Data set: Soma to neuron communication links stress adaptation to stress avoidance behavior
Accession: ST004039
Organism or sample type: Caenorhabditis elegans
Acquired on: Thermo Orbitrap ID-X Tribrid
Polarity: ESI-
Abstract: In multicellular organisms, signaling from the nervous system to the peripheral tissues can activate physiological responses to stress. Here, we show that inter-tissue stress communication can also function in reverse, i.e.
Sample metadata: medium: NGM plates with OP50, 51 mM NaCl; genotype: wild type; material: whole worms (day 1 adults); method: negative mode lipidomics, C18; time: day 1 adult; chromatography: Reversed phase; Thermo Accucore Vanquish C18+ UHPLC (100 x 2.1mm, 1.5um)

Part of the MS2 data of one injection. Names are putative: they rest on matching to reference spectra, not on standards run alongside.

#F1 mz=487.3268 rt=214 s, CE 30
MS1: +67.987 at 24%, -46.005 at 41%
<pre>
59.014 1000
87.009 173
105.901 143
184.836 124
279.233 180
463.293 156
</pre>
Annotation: The ion is C26H47O8-. Estimated probability 0.99.
Peaks: m/z 59.014 C2H3O2- | m/z 87.009 C3H3O3- | m/z 279.233 C18H31O2-

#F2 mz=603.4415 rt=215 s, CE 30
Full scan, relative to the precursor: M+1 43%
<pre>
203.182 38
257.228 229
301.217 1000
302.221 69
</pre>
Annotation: The ion is C40H59O4-. Class: Fatty Acyls. Estimated probability 0.99.
Peaks: m/z 257.228 C19H29- | m/z 301.217 C20H29O2-

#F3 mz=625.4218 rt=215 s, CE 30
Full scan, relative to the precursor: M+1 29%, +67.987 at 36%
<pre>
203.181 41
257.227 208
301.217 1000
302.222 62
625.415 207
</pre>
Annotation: The ion is C40H58NaO4-. This ion alone may not settle the call. Estimated probability 0.95.
Peaks: m/z 203.181 C15H23- | m/z 257.227 C19H29- | m/z 301.217 C20H29O2-

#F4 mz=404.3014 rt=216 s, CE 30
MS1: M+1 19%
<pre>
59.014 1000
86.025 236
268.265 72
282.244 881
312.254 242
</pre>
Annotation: The ion is C21H42NO6-. This ion alone may not settle the call. Estimated probability 0.96.
Peaks: m/z 59.014 C2H3O2- | m/z 86.025 C3H4NO2- | m/z 268.265 C17H34NO- | m/z 282.244 C17H32NO2- | m/z 312.254 C18H34NO3-

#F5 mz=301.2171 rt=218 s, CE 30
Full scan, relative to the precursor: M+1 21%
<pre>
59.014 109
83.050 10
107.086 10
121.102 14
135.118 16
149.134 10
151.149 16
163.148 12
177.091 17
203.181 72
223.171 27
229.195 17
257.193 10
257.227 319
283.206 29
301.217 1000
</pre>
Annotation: [M-H]- of FA 20:5, C20H30O2. Estimated probability 0.91.
Peaks: m/z 59.014 C2H3O2- | m/z 121.102 C9H13- | m/z 135.118 C10H15- | m/z 151.149 C11H19- | m/z 177.091 C11H13O2- | m/z 203.181 C15H23- | m/z 223.171 C14H23O2- | m/z 229.195 C17H25- | m/z 257.227 C19H29- | m/z 283.206 C20H27O- | m/z 301.217 precursor

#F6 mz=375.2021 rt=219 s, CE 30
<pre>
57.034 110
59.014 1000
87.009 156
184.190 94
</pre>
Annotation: The ion is C18H31O8-. Estimated probability 0.98.
Peaks: m/z 57.034 C3H5O- | m/z 59.014 C2H3O2- | m/z 87.009 C3H3O3-

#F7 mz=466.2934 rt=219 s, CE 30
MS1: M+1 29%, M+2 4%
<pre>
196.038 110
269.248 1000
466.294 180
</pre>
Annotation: lysophosphatidylethanolamine; LPE 17:0; C22H46NO7P; [M-H]-. Branching and the place of the chain on the backbone are not determined.
Peaks: m/z 196.038 C5H11NO5P- | m/z 269.248 C17H33O2- | m/z 466.294 precursor

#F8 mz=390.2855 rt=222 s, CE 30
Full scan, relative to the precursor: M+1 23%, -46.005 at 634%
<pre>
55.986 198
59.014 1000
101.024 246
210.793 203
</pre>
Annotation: The ion is C20H40NO6-. Estimated probability 0.92.
Peaks: m/z 59.014 C2H3O2- | m/z 101.024 C4H5O3-

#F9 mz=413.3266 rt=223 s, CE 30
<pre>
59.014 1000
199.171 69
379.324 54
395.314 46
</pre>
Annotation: The ion is C24H45O5-. Estimated probability 0.99.
Peaks: m/z 59.014 C2H3O2- | m/z 199.171 C12H23O2-

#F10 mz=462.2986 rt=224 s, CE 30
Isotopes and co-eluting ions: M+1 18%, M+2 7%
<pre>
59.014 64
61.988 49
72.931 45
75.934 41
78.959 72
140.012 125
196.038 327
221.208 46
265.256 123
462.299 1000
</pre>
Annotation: The ion is C23H45NO6P-. Class: Glycerophospholipids. Estimated probability 0.99.
Peaks: m/z 59.014 C2H3O2- | m/z 78.959 O3P- | m/z 140.012 C2H7NO4P- | m/z 196.038 C5H11NO5P- | m/z 462.299 precursor

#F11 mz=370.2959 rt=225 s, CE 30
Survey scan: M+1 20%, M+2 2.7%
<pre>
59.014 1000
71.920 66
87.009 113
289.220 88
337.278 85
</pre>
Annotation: The ion is C21H40NO4-. Estimated probability 0.97.
Peaks: m/z 59.014 C2H3O2- | m/z 87.009 C3H3O3-

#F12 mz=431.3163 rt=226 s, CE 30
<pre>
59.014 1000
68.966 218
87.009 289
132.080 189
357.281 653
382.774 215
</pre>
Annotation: The ion is C27H43O4-. Estimated probability 0.96.
Peaks: m/z 59.014 C2H3O2- | m/z 87.009 C3H3O3-

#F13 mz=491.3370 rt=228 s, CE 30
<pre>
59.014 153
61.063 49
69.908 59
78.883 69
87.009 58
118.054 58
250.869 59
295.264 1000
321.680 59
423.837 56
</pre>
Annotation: The ion is C29H47O6-. This ion alone may not settle the call. Estimated probability 0.94.
Peaks: m/z 59.014 C2H3O2- | m/z 87.009 C3H3O3- | m/z 295.264 C19H35O2-

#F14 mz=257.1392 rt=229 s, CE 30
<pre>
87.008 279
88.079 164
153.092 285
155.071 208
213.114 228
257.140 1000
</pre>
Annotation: The ion is C13H21O5-. Estimated probability 0.92.
Peaks: m/z 87.008 C3H3O3- | m/z 153.092 C9H13O2- | m/z 155.071 C8H11O3- | m/z 213.114 C11H17O4- | m/z 257.140 precursor

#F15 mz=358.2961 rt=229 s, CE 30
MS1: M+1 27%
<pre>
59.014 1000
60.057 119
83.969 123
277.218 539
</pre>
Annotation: The ion is C20H40NO4-. Estimated probability 0.90.
Peaks: m/z 59.014 C2H3O2- | m/z 277.218 C18H29O2-

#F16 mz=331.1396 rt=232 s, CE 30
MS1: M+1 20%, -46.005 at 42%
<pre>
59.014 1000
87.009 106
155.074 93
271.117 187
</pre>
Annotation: The ion is C15H23O8-. Estimated probability 0.99.
Peaks: m/z 59.014 C2H3O2- | m/z 87.009 C3H3O3-

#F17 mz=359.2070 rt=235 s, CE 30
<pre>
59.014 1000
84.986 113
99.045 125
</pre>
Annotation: The ion is C18H31O7-. Estimated probability 0.90.
Peaks: m/z 59.014 C2H3O2- | m/z 99.045 C5H7O2-

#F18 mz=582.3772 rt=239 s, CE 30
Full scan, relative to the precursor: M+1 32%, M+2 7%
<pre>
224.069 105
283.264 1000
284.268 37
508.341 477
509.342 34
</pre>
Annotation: [M+CH3COO]- of LPC 18:0, C26H54NO7P; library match, given at the level the spectrum supports. Branching and the place of the chain on the backbone are not determined. (lysophosphatidylcholine).
Peaks: m/z 224.069 C7H15NO5P- | m/z 283.264 C18H35O2- | m/z 508.341 C25H51NO7P-

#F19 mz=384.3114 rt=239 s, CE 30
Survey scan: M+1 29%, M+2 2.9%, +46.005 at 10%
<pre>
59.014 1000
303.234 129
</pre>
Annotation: Ion formula probably C22H42NO4-. Estimated probability 0.90.
Peaks: m/z 59.014 C2H3O2- | m/z 303.234 C20H31O2-

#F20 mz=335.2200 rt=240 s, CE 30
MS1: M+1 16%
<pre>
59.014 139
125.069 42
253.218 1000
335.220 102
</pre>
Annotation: The ion is C18H32NaO4-. This ion alone may not settle the call. Estimated probability 0.93.
Peaks: m/z 59.014 C2H3O2- | m/z 253.218 C16H29O2- | m/z 335.220 precursor

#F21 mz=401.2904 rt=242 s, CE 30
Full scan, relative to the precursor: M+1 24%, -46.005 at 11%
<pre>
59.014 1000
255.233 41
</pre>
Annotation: The ion is C22H41O6-. Estimated probability 0.97.
Peaks: m/z 59.014 C2H3O2- | m/z 255.233 C16H31O2-

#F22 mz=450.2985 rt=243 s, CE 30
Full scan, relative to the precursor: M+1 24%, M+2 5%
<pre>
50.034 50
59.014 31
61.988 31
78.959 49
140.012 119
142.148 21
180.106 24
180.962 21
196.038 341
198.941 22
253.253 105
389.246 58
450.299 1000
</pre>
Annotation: The ion is C22H45NO6P-. Class: Glycerophospholipids. Estimated probability 1.00.
Peaks: m/z 59.014 C2H3O2- | m/z 78.959 O3P- | m/z 140.012 C2H7NO4P- | m/z 196.038 C5H11NO5P- | m/z 253.253 C17H33O- | m/z 389.246 C20H38O5P- | m/z 450.299 precursor

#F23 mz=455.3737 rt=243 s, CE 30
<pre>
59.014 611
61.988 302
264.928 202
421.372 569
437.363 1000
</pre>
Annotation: The ion is C27H51O5-. Estimated probability 0.97.
Peaks: m/z 59.014 C2H3O2- | m/z 437.363 C27H49O4-

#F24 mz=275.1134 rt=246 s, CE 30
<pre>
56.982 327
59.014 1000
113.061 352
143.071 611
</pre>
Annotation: The ion is C12H19O7-. Estimated probability 0.90.
Peaks: m/z 59.014 C2H3O2- | m/z 113.061 C6H9O2- | m/z 143.071 C7H11O3-

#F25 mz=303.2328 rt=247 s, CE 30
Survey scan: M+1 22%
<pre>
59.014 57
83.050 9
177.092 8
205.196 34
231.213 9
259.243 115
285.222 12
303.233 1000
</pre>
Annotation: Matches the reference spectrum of FA 20:4: C20H32O2, ion [M-H]-. Double-bond position and branching are not determined. (fatty acid).
Peaks: m/z 59.014 C2H3O2- | m/z 83.050 C5H7O- | m/z 177.092 C11H13O2- | m/z 205.196 C15H25- | m/z 259.243 C19H31- | m/z 285.222 C20H29O- | m/z 303.233 precursor

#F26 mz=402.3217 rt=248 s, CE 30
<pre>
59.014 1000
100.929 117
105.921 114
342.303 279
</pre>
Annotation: The ion is C22H44NO5-. Estimated probability 0.95.
Peaks: m/z 59.014 C2H3O2-

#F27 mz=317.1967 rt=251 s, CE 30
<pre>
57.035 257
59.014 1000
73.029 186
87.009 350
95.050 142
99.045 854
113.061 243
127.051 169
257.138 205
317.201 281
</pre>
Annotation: The ion is C16H29O6-. Estimated probability 0.98.
Peaks: m/z 57.035 C3H5O- | m/z 59.014 C2H3O2- | m/z 73.029 C3H5O2- | m/z 87.009 C3H3O3- | m/z 95.050 C6H7O- | m/z 99.045 C5H7O2- | m/z 113.061 C6H9O2- | m/z 317.201 precursor

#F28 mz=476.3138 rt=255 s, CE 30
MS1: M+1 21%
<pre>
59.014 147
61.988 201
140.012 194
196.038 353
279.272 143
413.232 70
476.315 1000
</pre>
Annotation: The ion is C24H47NO6P-. Estimated probability 0.95.
Peaks: m/z 59.014 C2H3O2- | m/z 140.012 C2H7NO4P- | m/z 196.038 C5H11NO5P- | m/z 476.315 precursor

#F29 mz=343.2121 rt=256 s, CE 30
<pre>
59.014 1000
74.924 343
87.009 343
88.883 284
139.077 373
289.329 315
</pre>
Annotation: The ion is C18H31O6-. Estimated probability 0.91.
Peaks: m/z 59.014 C2H3O2- | m/z 87.009 C3H3O3- | m/z 139.077 C8H11O2-
